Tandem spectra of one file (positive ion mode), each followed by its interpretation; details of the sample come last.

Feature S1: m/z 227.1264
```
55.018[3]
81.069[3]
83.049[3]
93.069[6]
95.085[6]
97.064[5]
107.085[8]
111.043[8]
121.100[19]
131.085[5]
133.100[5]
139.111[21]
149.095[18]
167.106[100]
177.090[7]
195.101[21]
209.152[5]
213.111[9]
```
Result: C12H19O4+; most likely C12H18O4 as [M+H]+. No structure assigned. Confidence 0.98. tR 7.5 min.
Assigned peaks: m/z 213.111 C11H17O4+ loss of CH2 | m/z 195.101 C11H15O3+ loss of CH4O | m/z 177.090 C11H13O2+ loss of CH6O2 | m/z 167.106 C10H15O2+ loss of C2H4O2 | m/z 149.095 C10H13O+ loss of C2H6O3 | m/z 139.111 C9H15O+ loss of C3H4O3 | m/z 133.100 C10H13+ loss of C2H6O4 | m/z 131.085 C10H11+ loss of C2H8O4 | m/z 121.100 C9H13+ | m/z 111.043 C6H7O2+ | m/z 107.085 C8H11+ | m/z 97.064 C6H9O+ | m/z 95.085 C7H11+ | m/z 93.069 C7H9+

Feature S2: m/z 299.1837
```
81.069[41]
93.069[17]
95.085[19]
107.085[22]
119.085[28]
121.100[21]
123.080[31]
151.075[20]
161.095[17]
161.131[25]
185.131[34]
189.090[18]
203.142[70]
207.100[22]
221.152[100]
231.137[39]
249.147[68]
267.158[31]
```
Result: C16H27O5+; most likely C16H26O5 as [M+H]+. No structure assigned. Confidence 0.78. tR 7.5 min.
Assigned peaks: m/z 267.158 C15H23O4+ loss of CH4O | m/z 249.147 C15H21O3+ loss of CH6O2 | m/z 231.137 C15H19O2+ loss of CH8O3 | m/z 221.152 C14H21O2+ loss of C2H6O3 | m/z 203.142 C14H19O+ loss of C2H8O4 | m/z 185.131 C14H17+ | m/z 161.131 C12H17+ | m/z 161.095 C11H13O+ | m/z 151.075 C9H11O2+ | m/z 123.080 C8H11O+ | m/z 121.100 C9H13+ | m/z 119.085 C9H11+ | m/z 107.085 C8H11+ | m/z 95.085 C7H11+ | m/z 93.069 C7H9+ | m/z 81.069 C6H9+

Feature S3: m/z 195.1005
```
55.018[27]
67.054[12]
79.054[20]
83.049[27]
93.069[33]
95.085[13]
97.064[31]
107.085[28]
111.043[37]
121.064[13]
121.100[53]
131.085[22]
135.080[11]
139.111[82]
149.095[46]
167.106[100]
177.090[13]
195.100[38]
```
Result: Composition C11H15O3+; not identified further. Confidence 1.00. Co-elutes with S1, which gives this ion as a fragment: possibly formed in the source. tR 7.5 min.
Assigned peaks: m/z 195.100 precursor | m/z 177.090 C11H13O2+ loss of H2O | m/z 167.106 C10H15O2+ loss of CO | m/z 149.095 C10H13O+ loss of CH2O2 | m/z 139.111 C9H15O+ loss of C2O2 | m/z 135.080 C9H11O+ loss of C2H4O2 | m/z 131.085 C10H11+ loss of CH2O2 + H2O | m/z 121.100 C9H13+ loss of C2H2O3 | m/z 121.064 C8H9O+ loss of C3H6O2 | m/z 111.043 C6H7O2+ loss of C5H8O | m/z 107.085 C8H11+ loss of C3H4O3 | m/z 97.064 C6H9O+ loss of C5H6O2 | m/z 95.085 C7H11+ | m/z 93.069 C7H9+ | m/z 83.049 C5H7O+ | m/z 79.054 C6H7+ | m/z 67.054 C5H7+ | m/z 55.018 C3H3O+

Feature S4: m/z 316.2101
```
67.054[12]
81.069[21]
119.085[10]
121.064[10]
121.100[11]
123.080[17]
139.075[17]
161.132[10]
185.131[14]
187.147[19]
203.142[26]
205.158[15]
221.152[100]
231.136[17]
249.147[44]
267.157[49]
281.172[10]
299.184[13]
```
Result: Composition C16H30NO5+; not identified further. Confidence 1.00. tR 7.5 min.
Assigned peaks: m/z 299.184 C16H27O5+ loss of NH3 | m/z 281.172 C16H25O4+ loss of H2O + NH3 | m/z 267.157 C15H23O4+ loss of CH7NO | m/z 249.147 C15H21O3+ loss of CH9NO2 | m/z 231.136 C15H19O2+ loss of CH11NO3 | m/z 221.152 C14H21O2+ loss of C2H9NO3 | m/z 205.158 C14H21O+ | m/z 203.142 C14H19O+ | m/z 187.147 C14H19+ | m/z 185.131 C14H17+ | m/z 161.132 C12H17+ | m/z 139.075 C8H11O2+ | m/z 123.080 C8H11O+ | m/z 121.100 C9H13+ | m/z 121.064 C8H9O+ | m/z 119.085 C9H11+ | m/z 81.069 C6H9+ | m/z 67.054 C5H7+

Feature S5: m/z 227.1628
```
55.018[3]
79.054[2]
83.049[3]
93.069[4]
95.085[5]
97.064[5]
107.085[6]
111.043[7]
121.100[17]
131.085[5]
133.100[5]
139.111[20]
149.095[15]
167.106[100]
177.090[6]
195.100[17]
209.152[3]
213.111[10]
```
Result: Composition C13H23O3+; not identified further. Confidence 1.00. tR 7.5 min.
Assigned peaks: m/z 167.106 C10H15O2+ loss of C3H8O | m/z 149.095 C10H13O+ loss of C3H10O2 | m/z 139.111 C9H15O+ loss of C4H8O2 | m/z 133.100 C10H13+ loss of C3H10O3 | m/z 131.085 C10H11+ loss of C3H12O3 | m/z 121.100 C9H13+ | m/z 111.043 C6H7O2+ | m/z 107.085 C8H11+ | m/z 97.064 C6H9O+ | m/z 95.085 C7H11+ | m/z 93.069 C7H9+

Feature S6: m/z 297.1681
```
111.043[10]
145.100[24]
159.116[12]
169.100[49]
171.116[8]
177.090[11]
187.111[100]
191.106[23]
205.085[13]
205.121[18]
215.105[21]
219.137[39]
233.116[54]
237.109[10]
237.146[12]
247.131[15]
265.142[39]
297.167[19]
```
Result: Composition C16H25O5+; not identified further. Confidence 1.00. tR 7.5 min.
Assigned peaks: m/z 297.167 precursor | m/z 265.142 C15H21O4+ loss of CH4O | m/z 247.131 C15H19O3+ loss of CH6O2 | m/z 233.116 C14H17O3+ loss of C2H8O2 | m/z 219.137 C14H19O2+ loss of C2H6O3 | m/z 215.105 C14H15O2+ loss of C2H10O3 | m/z 205.121 C13H17O2+ loss of C3H8O3 | m/z 191.106 C12H15O2+ | m/z 187.111 C13H15O+ | m/z 177.090 C11H13O2+ | m/z 171.116 C13H15+ | m/z 169.100 C13H13+ | m/z 159.116 C12H15+ | m/z 145.100 C11H13+ | m/z 111.043 C6H7O2+

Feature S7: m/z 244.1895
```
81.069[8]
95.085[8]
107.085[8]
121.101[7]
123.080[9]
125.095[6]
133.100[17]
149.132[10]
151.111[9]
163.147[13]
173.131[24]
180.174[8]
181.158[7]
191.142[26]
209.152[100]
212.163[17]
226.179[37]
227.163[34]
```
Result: Composition C13H26NO3+; not identified further. Confidence 1.00. tR 7.5 min.
Assigned peaks: m/z 227.163 C13H23O3+ loss of NH3 | m/z 226.179 C13H24NO2+ loss of H2O | m/z 212.163 C12H22NO2+ loss of CH4O | m/z 209.152 C13H21O2+ loss of H2O + NH3 | m/z 191.142 C13H19O+ loss of 2 H2O + NH3 | m/z 181.158 C12H21O+ loss of CH5NO2 | m/z 180.174 C12H22N+ loss of CH2O2 + H2O | m/z 173.131 C13H17+ loss of H9NO3 | m/z 163.147 C12H19+ loss of CH7NO3 | m/z 151.111 C10H15O+ loss of C3H11NO2 | m/z 149.132 C11H17+ loss of C2H9NO3 | m/z 133.100 C10H13+ | m/z 125.095 C8H13O+ | m/z 123.080 C8H11O+ | m/z 121.101 C9H13+ | m/z 107.085 C8H11+ | m/z 95.085 C7H11+ | m/z 81.069 C6H9+

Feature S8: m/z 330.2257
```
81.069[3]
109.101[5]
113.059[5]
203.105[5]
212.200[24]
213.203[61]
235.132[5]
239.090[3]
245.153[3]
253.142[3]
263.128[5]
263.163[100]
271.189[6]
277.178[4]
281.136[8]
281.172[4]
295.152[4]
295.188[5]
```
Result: Composition C17H32NO5+; not identified further. Confidence 0.98. tR 7.5 min.
Assigned peaks: m/z 295.188 C17H27O4+ loss of H2O + NH3 | m/z 271.189 C15H27O4+ loss of C2H5NO | m/z 263.163 C16H23O3+ loss of CH9NO2 | m/z 235.132 C14H19O3+ loss of C3H13NO2 | m/z 212.200 C13H26NO+ | m/z 113.059 C6H9O2+ | m/z 109.101 C8H13+

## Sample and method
Source given for the study: environmental samples
Method: laboratory 30
Extract: PPL solid-phase extraction
Material: algae extract 15% in marine DOM
Study: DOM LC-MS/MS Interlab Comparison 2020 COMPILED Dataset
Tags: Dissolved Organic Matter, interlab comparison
